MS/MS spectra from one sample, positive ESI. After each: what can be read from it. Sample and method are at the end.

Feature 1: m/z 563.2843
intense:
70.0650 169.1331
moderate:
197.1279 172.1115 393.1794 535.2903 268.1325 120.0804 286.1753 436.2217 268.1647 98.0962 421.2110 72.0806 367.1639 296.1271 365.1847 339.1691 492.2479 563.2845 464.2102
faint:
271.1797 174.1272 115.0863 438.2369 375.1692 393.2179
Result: Ion C31H39N4O6+, likely [M+H]+ of C31H38N4O6; structure open. Class: Peptidomimetics. Observed at 5.8 min.
Possible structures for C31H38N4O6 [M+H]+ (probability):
0.19 CC1NC(=O)C(C(C)C)NC(=O)C2CCCN2C(=O)C(Cc2ccccc2)NC(=O)C(Cc2ccccc2)OC1=O (in silico)
0.81 other
Peak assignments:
m/z 70.0650 C4H8N+
m/z 72.0806 C4H10N+
m/z 98.0962 C6H12N+
m/z 120.0804 C8H10N+
m/z 169.1331 C9H17N2O+
m/z 172.1115 C12H14N+
m/z 197.1279 C10H17N2O2+
m/z 268.1325 C17H18NO2+
m/z 268.1647 C13H22N3O3+
m/z 271.1797 C17H23N2O+
m/z 286.1753 C13H24N3O4+
m/z 296.1271 C18H18NO3+
m/z 339.1691 C20H23N2O3+
m/z 365.1847 C22H25N2O3+
m/z 367.1639 C21H23N2O4+
m/z 393.1794 C23H25N2O4+
m/z 421.2110 C25H29N2O4+
m/z 436.2217 C25H30N3O4+
m/z 492.2479 C28H34N3O5+ (C3H5NO lost)
m/z 535.2903 C30H39N4O5+ (CO lost)
m/z 563.2845 precursor

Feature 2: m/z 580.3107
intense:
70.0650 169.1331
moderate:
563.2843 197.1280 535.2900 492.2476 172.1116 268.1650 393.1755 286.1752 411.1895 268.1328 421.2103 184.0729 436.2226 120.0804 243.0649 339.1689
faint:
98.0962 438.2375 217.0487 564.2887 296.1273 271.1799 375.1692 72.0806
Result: Ion C31H42N5O6+, likely [M+NH4]+ of C31H38N4O6; structure open. Class: Peptidomimetics. Observed at 5.9 min.
Possible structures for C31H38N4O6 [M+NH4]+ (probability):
0.18 CC1NC(=O)C(C(C)C)NC(=O)C2CCCN2C(=O)C(Cc2ccccc2)NC(=O)C(Cc2ccccc2)OC1=O (in silico)
0.82 other
Peak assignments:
m/z 70.0650 C4H8N+
m/z 98.0962 C6H12N+
m/z 120.0804 C8H10N+
m/z 169.1331 C9H17N2O+
m/z 172.1116 C12H14N+
m/z 197.1280 C10H17N2O2+
m/z 217.0487 C12H9O4+
m/z 243.0649 C14H11O4+
m/z 268.1328 C17H18NO2+
m/z 268.1650 C13H22N3O3+
m/z 286.1752 C13H24N3O4+
m/z 296.1273 C18H18NO3+
m/z 339.1689 C20H23N2O3+
m/z 393.1755 C18H25N4O6+
m/z 411.1895 C23H27N2O5+
m/z 421.2103 C25H29N2O4+
m/z 436.2226 C25H30N3O4+
m/z 438.2375 C25H32N3O4+
m/z 492.2476 C28H34N3O5+ (C3H8N2O lost)
m/z 535.2900 C30H39N4O5+ (CH3NO lost)
m/z 563.2843 C31H39N4O6+ (NH3 lost)

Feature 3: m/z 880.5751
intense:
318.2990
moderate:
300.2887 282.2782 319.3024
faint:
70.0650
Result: Not annotated. Observed at 5.9 min.

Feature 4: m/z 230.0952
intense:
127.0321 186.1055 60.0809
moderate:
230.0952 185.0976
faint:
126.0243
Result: [M]+ of Ergothioneine (C9H16N3O2S); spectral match. C[N+](C)(C)C(Cc1c[nH]c(=S)[nH]1)C(=O)O. Observed at 6.0 min.
Peak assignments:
m/z 60.0809 C3H10N+ protonated trimethylamine
m/z 127.0321 C5H7N2S+
m/z 186.1055 C8H16N3S+ (CO2 lost)
m/z 230.0952 precursor

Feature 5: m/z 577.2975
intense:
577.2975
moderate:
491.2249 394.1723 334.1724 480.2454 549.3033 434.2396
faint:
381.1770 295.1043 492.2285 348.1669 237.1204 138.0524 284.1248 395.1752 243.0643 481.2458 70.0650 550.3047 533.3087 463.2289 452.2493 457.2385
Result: Ion C30H42N4NaO6+, likely [M+Na]+ of C30H42N4O6; structure open. Class: Peptidomimetics. Observed at 6.1 min.
Possible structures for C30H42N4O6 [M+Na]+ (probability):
0.12 CC(C)CC1OC(=O)C2CCCN2C(=O)C(C(C)C)NC(=O)C2CCCN2C(=O)C(Cc2ccccc2)NC1=O (in silico)
0.05 CCC(C)C1NC(=O)C(Cc2ccccc2)OC(=O)C2CCCN2C(=O)C(C(C)C)NC(=O)C2CCCN2C1=O (in silico)
0.83 other
Peak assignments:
m/z 70.0650 C4H8N+
m/z 138.0524 C5H9NNaO2+
m/z 237.1204 C10H18N2NaO3+
m/z 284.1248 C15H19NNaO3+
m/z 295.1043 C15H16N2NaO3+
m/z 334.1724 C15H25N3NaO4+
m/z 348.1669 C19H23N3NaO2+
m/z 394.1723 C20H25N3NaO4+
m/z 434.2396 C24H33N3NaO3+
m/z 480.2454 C25H35N3NaO5+ (C5H7NO lost)
m/z 491.2249 C25H32N4NaO5+ (C5H10O lost)
m/z 549.3033 C29H42N4NaO5+ (CO lost)
m/z 577.2975 precursor

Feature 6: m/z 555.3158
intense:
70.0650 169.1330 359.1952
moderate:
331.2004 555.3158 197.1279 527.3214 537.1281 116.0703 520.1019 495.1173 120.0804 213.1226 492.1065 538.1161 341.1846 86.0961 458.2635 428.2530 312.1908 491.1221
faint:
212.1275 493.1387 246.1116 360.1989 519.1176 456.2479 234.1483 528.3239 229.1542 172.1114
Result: Ion C30H43N4O6+, likely [M+H]+ of C30H42N4O6; structure open. Class: Peptidomimetics. Observed at 6.1 min.
Peak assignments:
m/z 70.0650 C4H8N+
m/z 86.0961 C5H12N+
m/z 116.0703 C5H10NO2+
m/z 120.0804 C8H10N+
m/z 169.1330 C9H17N2O+
m/z 197.1279 C10H17N2O2+
m/z 212.1275 C11H18NO3+
m/z 213.1226 C10H17N2O3+
m/z 246.1116 C14H16NO3+
m/z 312.1908 C15H26N3O4+
m/z 331.2004 C19H27N2O3+
m/z 341.1846 C20H25N2O3+
m/z 359.1952 C20H27N2O4+
m/z 428.2530 C24H34N3O4+
m/z 458.2635 C25H36N3O5+ (C5H7NO lost)
m/z 527.3214 C29H43N4O5+ (CO lost)
m/z 555.3158 precursor

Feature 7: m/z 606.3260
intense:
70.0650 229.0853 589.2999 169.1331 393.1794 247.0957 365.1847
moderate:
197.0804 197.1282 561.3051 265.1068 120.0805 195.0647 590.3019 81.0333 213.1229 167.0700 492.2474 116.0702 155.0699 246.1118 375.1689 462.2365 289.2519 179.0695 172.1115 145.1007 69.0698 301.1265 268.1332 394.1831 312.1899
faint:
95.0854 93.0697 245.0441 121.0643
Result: Ion C33H44N5O6+, likely [M+NH4]+ of C33H40N4O6; structure open. Class: Peptidomimetics. Observed at 6.2 min.
Possible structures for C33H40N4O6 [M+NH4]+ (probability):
0.22 CC(C)C1NC(=O)C2CCCN2C(=O)C(Cc2ccccc2)NC(=O)C(Cc2ccccc2)OC(=O)C2CCCN2C1=O (in silico)
0.78 other
Peak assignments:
m/z 69.0698 C5H9+
m/z 70.0650 C4H8N+
m/z 81.0333 C5H5O+
m/z 93.0697 C7H9+
m/z 95.0854 C7H11+
m/z 116.0702 C5H10NO2+
m/z 120.0805 C8H10N+
m/z 121.0643 C8H9O+
m/z 145.1007 C11H13+
m/z 155.0699 C8H11O3+
m/z 167.0700 C9H11O3+
m/z 169.1331 C9H17N2O+
m/z 172.1115 C12H14N+
m/z 179.0695 C10H11O3+
m/z 195.0647 C10H11O4+
m/z 197.0804 C10H13O4+
m/z 197.1282 C10H17N2O2+
m/z 213.1229 C10H17N2O3+
m/z 229.0853 C14H13O3+
m/z 245.0441 C13H9O5+
m/z 246.1118 C14H16NO3+
m/z 247.0957 C14H15O4+
m/z 268.1332 C17H18NO2+
m/z 289.2519 C20H33O+
m/z 312.1899 C15H26N3O4+
m/z 365.1847 C22H25N2O3+
m/z 375.1689 C23H23N2O3+
m/z 393.1794 C23H25N2O4+
m/z 462.2365 C27H32N3O4+
m/z 492.2474 C28H34N3O5+
m/z 561.3051 C32H41N4O5+ (CH3NO lost)
m/z 589.2999 C33H41N4O6+ (NH3 lost)

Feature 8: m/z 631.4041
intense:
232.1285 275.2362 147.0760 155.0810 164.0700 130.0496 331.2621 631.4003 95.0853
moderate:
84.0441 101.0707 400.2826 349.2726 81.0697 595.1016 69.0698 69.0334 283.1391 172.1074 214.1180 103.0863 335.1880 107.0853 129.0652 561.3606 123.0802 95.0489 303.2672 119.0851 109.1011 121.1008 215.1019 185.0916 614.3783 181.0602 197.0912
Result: Ion C34H55N4O7+, likely [M+H]+ of C34H54N4O7; structure open. Observed at 6.4 min.
Possible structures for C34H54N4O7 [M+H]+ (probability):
0.13 C=C1NC(=O)C(C)C(CCC(C)C(=O)C=CC(C)=CCCC(C)CCCC)OC(=O)C(CCC(N)=O)NC(=O)C(C)CNC1=O (in silico)
0.87 other
Peak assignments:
m/z 69.0334 C4H5O+
m/z 69.0698 C5H9+
m/z 81.0697 C6H9+
m/z 84.0441 C4H6NO+
m/z 95.0489 C6H7O+
m/z 95.0853 C7H11+
m/z 101.0707 C4H9N2O+
m/z 103.0863 C4H11N2O+
m/z 107.0853 C8H11+
m/z 109.1011 C8H13+
m/z 119.0851 C9H11+
m/z 123.0802 C8H11O+
m/z 129.0652 C5H9N2O2+
m/z 130.0496 C5H8NO3+
m/z 147.0760 C5H11N2O3+
m/z 155.0810 C7H11N2O2+
m/z 164.0700 C9H10NO2+
m/z 172.1074 C7H14N3O2+
m/z 181.0602 C8H9N2O3+
m/z 185.0916 C8H13N2O3+
m/z 197.0912 C9H13N2O3+
m/z 214.1180 C9H16N3O3+
m/z 215.1019 C9H15N2O4+
m/z 232.1285 C9H18N3O4+
m/z 275.2362 C19H31O+
m/z 283.1391 C12H19N4O4+
m/z 303.2672 C21H35O+
m/z 331.2621 C22H35O2+
m/z 335.1880 C22H25NO2+•
m/z 349.2726 C22H37O3+
m/z 400.2826 C25H38NO3+
m/z 614.3783 C34H52N3O7+ (NH3 lost)
m/z 631.4003 precursor

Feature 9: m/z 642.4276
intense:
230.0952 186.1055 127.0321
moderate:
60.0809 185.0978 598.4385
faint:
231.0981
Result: Unknown. Observed at 6.4 min.

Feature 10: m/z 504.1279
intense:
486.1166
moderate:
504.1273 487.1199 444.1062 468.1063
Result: Tentative composition C27H22NO9+. Observed at 6.7 min.
Peak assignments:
m/z 444.1062 C25H18NO7+ (C2H4O2 lost)
m/z 468.1063 C27H18NO7+ (2 H2O lost)
m/z 486.1166 C27H20NO8+ (H2O lost)
m/z 504.1273 precursor

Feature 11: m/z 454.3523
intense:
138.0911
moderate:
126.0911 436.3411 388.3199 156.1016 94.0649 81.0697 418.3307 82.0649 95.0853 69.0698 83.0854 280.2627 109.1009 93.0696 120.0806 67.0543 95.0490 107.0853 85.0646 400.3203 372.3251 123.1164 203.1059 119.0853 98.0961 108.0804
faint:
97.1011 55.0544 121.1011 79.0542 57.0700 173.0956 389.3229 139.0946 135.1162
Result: The ion is C26H48NO5+. Observed at 6.7 min.
Peak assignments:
m/z 55.0544 C4H7+
m/z 57.0700 C4H9+
m/z 67.0543 C5H7+
m/z 69.0698 C5H9+
m/z 79.0542 C6H7+
m/z 81.0697 C6H9+
m/z 82.0649 C5H8N+
m/z 83.0854 C6H11+
m/z 85.0646 C5H9O+
m/z 93.0696 C7H9+
m/z 94.0649 C6H8N+
m/z 95.0490 C6H7O+
m/z 95.0853 C7H11+
m/z 97.1011 C7H13+
m/z 98.0961 C6H12N+
m/z 107.0853 C8H11+
m/z 108.0804 C7H10N+
m/z 109.1009 C8H13+
m/z 119.0853 C9H11+
m/z 120.0806 C8H10N+
m/z 123.1164 C9H15+
m/z 126.0911 C7H12NO+
m/z 138.0911 C8H12NO+
m/z 156.1016 C8H14NO2+
m/z 173.0956 C12H13O+
m/z 203.1059 C13H15O2+
m/z 280.2627 C18H34NO+
m/z 372.3251 C25H42NO+ (CH6O4 lost)
m/z 388.3199 C25H42NO2+ (CH6O3 lost)
m/z 400.3203 C26H42NO2+ (3 H2O lost)
m/z 418.3307 C26H44NO3+ (2 H2O lost)
m/z 436.3411 C26H46NO4+ (H2O lost)

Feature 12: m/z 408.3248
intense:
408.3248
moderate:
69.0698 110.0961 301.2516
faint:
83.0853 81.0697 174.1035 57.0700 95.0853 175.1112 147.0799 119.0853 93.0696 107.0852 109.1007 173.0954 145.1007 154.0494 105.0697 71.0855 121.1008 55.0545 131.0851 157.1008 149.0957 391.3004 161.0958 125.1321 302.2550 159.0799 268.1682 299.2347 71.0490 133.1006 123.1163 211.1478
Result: Tentative composition C28H42NO+. Observed at 6.8 min.
Peak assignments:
m/z 55.0545 C4H7+
m/z 57.0700 C4H9+
m/z 69.0698 C5H9+
m/z 71.0490 C4H7O+
m/z 71.0855 C5H11+
m/z 81.0697 C6H9+
m/z 83.0853 C6H11+
m/z 93.0696 C7H9+
m/z 95.0853 C7H11+
m/z 105.0697 C8H9+
m/z 107.0852 C8H11+
m/z 109.1007 C8H13+
m/z 110.0961 C7H12N+
m/z 119.0853 C9H11+
m/z 123.1163 C9H15+
m/z 125.1321 C9H17+
m/z 131.0851 C10H11+
m/z 133.1006 C10H13+
m/z 145.1007 C11H13+
m/z 147.0799 C10H11O+
m/z 149.0957 C10H13O+
m/z 157.1008 C12H13+
m/z 159.0799 C11H11O+
m/z 161.0958 C11H13O+
m/z 173.0954 C12H13O+
m/z 174.1035 C12H14O+•
m/z 175.1112 C12H15O+
m/z 211.1478 C16H19+
m/z 268.1682 C18H22NO+
m/z 301.2516 C21H33O+
m/z 408.3248 precursor

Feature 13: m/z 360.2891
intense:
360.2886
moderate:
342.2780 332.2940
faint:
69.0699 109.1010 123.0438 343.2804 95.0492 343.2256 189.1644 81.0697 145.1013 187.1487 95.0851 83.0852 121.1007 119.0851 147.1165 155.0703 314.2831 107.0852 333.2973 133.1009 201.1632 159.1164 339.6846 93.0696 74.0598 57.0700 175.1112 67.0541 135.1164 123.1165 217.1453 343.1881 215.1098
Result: The ion is C23H38NO2+. Observed at 7.3 min.
Peak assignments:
m/z 57.0700 C4H9+
m/z 67.0541 C5H7+
m/z 69.0699 C5H9+
m/z 74.0598 C3H8NO+
m/z 81.0697 C6H9+
m/z 83.0852 C6H11+
m/z 93.0696 C7H9+
m/z 95.0492 C6H7O+
m/z 95.0851 C7H11+
m/z 107.0852 C8H11+
m/z 109.1010 C8H13+
m/z 119.0851 C9H11+
m/z 123.0438 C7H7O2+
m/z 123.1165 C9H15+
m/z 133.1009 C10H13+
m/z 135.1164 C10H15+
m/z 145.1013 C11H13+
m/z 147.1165 C11H15+
m/z 159.1164 C12H15+
m/z 175.1112 C12H15O+
m/z 201.1632 C15H21+
m/z 314.2831 C22H36N+ (CH2O2 lost)
m/z 332.2940 C22H38NO+ (CO lost)
m/z 342.2780 C23H36NO+ (H2O lost)
m/z 360.2886 precursor

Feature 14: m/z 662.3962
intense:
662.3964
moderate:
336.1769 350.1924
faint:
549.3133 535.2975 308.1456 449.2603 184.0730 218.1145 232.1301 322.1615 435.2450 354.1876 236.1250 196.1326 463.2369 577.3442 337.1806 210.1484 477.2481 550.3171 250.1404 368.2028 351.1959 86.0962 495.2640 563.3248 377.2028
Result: Level 3: related to the [M+Na]+ ion of a known compound, CCC(C)C1C(=O)OC(C(C)C)C(=O)N(C)C(C(C)C)C(=O)OC(C(C)C)C(=O)N(C)C(C(C)C)C(=O)OC(CC(C)C)C(=O)N1C, with -C2H4 (-28.0313 Da). Ion C33H57N3NaO9+, neutral C33H57N3O9. The link is tentative. Observed at 7.4 min.
Peak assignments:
m/z 86.0962 C5H12N+
m/z 196.1326 C11H18NO2+
m/z 210.1484 C12H20NO2+
m/z 218.1145 C11H17NNaO2+
m/z 232.1301 C12H19NNaO2+
m/z 236.1250 C11H19NNaO3+
m/z 250.1404 C12H21NNaO3+
m/z 322.1615 C15H25NNaO5+
m/z 336.1769 C16H27NNaO5+
m/z 354.1876 C16H29NNaO6+
m/z 435.2450 C21H36N2NaO6+
m/z 449.2603 C22H38N2NaO6+
m/z 535.2975 C26H44N2NaO8+
m/z 549.3133 C27H46N2NaO8+
m/z 577.3442 C29H50N2NaO8+ (C4H7NO lost)
m/z 662.3964 precursor

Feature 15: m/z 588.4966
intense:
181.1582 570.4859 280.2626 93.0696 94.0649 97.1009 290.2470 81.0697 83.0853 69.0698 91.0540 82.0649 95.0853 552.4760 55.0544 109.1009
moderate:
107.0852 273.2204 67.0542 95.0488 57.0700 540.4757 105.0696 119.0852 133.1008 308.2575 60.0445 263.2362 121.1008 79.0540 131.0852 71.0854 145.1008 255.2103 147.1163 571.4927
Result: The ion is C37H66NO4+. Observed at 8.5 min.
Peak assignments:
m/z 55.0544 C4H7+
m/z 57.0700 C4H9+
m/z 60.0445 C2H6NO+
m/z 67.0542 C5H7+
m/z 69.0698 C5H9+
m/z 71.0854 C5H11+
m/z 79.0540 C6H7+
m/z 81.0697 C6H9+
m/z 82.0649 C5H8N+
m/z 83.0853 C6H11+
m/z 91.0540 C7H7+
m/z 93.0696 C7H9+
m/z 94.0649 C6H8N+
m/z 95.0488 C6H7O+
m/z 95.0853 C7H11+
m/z 97.1009 C7H13+
m/z 105.0696 C8H9+
m/z 107.0852 C8H11+
m/z 109.1009 C8H13+
m/z 119.0852 C9H11+
m/z 131.0852 C10H11+
m/z 133.1008 C10H13+
m/z 145.1008 C11H13+
m/z 147.1163 C11H15+
m/z 181.1582 C12H21O+
m/z 255.2103 C19H27+
m/z 263.2362 C18H31O+
m/z 273.2204 C19H29O+
m/z 280.2626 C18H34NO+
m/z 290.2470 C19H32NO+
m/z 308.2575 C19H34NO2+
m/z 540.4757 C36H62NO2+ (CH4O2 lost)
m/z 552.4760 C37H62NO2+ (2 H2O lost)
m/z 570.4859 C37H64NO3+ (H2O lost)
m/z 571.4927 C37H65NO3+•

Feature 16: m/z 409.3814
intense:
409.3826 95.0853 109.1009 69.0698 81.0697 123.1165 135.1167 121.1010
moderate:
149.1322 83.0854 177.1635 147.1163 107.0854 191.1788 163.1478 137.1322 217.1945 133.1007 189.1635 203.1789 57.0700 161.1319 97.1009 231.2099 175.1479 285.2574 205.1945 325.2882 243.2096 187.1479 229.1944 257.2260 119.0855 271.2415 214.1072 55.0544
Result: The ion is C30H49+. Class: Steroids and steroid derivatives. Observed at 10.8 min.
Peak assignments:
m/z 55.0544 C4H7+
m/z 57.0700 C4H9+
m/z 69.0698 C5H9+
m/z 81.0697 C6H9+
m/z 83.0854 C6H11+
m/z 95.0853 C7H11+
m/z 97.1009 C7H13+
m/z 107.0854 C8H11+
m/z 109.1009 C8H13+
m/z 119.0855 C9H11+
m/z 123.1165 C9H15+
m/z 133.1007 C10H13+
m/z 135.1167 C10H15+
m/z 137.1322 C10H17+
m/z 147.1163 C11H15+
m/z 149.1322 C11H17+
m/z 161.1319 C12H17+
m/z 163.1478 C12H19+
m/z 175.1479 C13H19+
m/z 177.1635 C13H21+
m/z 187.1479 C14H19+
m/z 189.1635 C14H21+
m/z 191.1788 C14H23+
m/z 203.1789 C15H23+
m/z 205.1945 C15H25+
m/z 217.1945 C16H25+
m/z 229.1944 C17H25+
m/z 231.2099 C17H27+
m/z 243.2096 C18H27+
m/z 257.2260 C19H29+
m/z 271.2415 C20H31+
m/z 285.2574 C21H33+
m/z 325.2882 C24H37+ (C6H12 lost)
m/z 409.3826 precursor

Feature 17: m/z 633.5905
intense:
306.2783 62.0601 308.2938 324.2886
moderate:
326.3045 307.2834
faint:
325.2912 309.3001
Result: Formula C40H76N2O3 ([M+H]+), rings plus double bonds: 4. No structure assigned. Observed at 11.4 min.
Peak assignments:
m/z 62.0601 C2H8NO+
m/z 306.2783 C20H36NO+
m/z 308.2938 C20H38NO+
m/z 324.2886 C20H38NO2+
m/z 326.3045 C20H40NO2+

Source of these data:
Organism or sample type: Alternaria
MS platform: Q Exactive
Extract: ethyl acetate
Material: fungal culture extract
Time: 3 weeks
Method: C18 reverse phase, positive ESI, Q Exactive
Dataset: Chemical and Genetic Fungal Diversity
Keywords: LCMS, ALTERNARIA
Repository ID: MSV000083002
